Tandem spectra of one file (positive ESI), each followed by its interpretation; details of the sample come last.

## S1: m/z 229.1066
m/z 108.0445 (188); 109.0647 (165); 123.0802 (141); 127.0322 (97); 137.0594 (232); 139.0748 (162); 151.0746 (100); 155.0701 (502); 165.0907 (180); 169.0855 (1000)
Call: Not annotated. tR 7.5 min.

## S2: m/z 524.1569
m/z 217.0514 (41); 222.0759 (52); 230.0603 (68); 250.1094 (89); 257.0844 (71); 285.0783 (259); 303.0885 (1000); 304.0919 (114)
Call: No confident match or formula. tR 7.5 min.

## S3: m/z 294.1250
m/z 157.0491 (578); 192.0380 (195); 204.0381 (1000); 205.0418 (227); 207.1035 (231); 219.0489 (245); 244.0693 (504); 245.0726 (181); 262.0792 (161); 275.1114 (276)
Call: No annotation. tR 7.6 min.

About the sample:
The study covers: Bacteria, Fungi
Instrument: Q Exactive Plus
This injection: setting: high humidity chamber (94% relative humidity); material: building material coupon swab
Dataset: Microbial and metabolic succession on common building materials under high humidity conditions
Tags: metabolomics, built environment
